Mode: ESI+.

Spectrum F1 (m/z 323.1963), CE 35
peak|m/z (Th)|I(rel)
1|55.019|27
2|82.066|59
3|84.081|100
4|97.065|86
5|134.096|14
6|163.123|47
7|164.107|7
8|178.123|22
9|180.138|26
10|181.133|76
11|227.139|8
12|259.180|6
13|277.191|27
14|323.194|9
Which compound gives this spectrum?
Likely formula C17H26N2O4 ([M+H]+, ion C17H27N2O4+).

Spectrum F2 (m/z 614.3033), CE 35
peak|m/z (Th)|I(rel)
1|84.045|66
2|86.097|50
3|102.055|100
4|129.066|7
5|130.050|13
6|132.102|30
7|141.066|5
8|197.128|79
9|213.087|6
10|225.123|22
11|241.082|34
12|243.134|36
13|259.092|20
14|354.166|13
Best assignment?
Likely formula C27H43N5O11 ([M+H]+, ion C27H44N5O11+). Likely class: Polypeptides.
Chance of each structure for C27H43N5O11 [M+H]+: CC(C)CC(NC(=O)C(CCC(=O)O)NC(=O)C(CCC(=O)O)NC(=O)C(CC(C)C)NC(=O)C1CCC(=O)N1)C(=O)O (in silico) (0.11) | CCC(C)C(NC(=O)C(CCC(=O)O)NC(=O)C(CCC(=O)O)NC(=O)C(NC(=O)C1CCC(=O)N1)C(C)CC)C(=O)O (in silico) (0.05) | other (0.84)

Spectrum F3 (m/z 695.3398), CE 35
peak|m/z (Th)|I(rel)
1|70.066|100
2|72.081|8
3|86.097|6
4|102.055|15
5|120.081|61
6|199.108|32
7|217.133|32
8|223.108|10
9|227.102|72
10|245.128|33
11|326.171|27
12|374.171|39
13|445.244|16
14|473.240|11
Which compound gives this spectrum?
Likely formula C35H46N6O9 ([M+H]+, ion C35H47N6O9+).
Chance of each structure for C35H46N6O9 [M+H]+: CC(C)C(NC(=O)C(CCC(=O)O)NC(=O)C1CCCN1C(=O)C(N)Cc1ccccc1)C(=O)NC(Cc1ccccc1)C(=O)NCC(=O)O (in silico) (0.20) | other (0.80)

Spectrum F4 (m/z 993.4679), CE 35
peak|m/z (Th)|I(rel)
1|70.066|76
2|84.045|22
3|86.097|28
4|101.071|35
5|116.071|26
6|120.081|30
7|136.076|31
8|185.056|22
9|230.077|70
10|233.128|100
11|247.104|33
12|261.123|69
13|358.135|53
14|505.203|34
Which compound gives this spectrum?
Likely formula C47H64N10O14 ([M+H]+, ion C47H65N10O14+).

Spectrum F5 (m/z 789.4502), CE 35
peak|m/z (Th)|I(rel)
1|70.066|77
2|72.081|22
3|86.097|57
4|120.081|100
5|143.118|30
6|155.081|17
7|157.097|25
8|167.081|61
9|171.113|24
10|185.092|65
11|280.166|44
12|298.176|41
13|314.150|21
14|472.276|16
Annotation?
Likely formula C38H60N8O10 ([M+H]+, ion C38H61N8O10+).

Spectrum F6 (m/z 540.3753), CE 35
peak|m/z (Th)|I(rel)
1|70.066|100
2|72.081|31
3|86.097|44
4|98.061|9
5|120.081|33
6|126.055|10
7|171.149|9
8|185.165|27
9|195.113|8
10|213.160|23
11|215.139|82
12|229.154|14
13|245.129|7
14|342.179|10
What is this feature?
Likely formula C27H49N5O6 ([M+H]+, ion C27H50N5O6+).

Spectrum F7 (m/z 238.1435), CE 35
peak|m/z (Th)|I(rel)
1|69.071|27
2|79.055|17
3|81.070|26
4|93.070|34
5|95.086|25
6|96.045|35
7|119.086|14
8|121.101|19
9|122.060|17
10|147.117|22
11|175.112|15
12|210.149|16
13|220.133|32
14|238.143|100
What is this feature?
Ion formula C13H20NO3+; adduct and structure open.

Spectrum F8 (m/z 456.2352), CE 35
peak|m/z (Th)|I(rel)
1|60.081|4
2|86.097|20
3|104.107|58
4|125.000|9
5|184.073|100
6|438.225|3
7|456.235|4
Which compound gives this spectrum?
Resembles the [M+H]+ spectrum of LPC 10:0 (m/z 412.2459); the precursor differs by +CO2. So [M+H]+ of C19H38NO9P. Probably a carboxyl group added; the site is not known. Treat the relationship as a lead only.
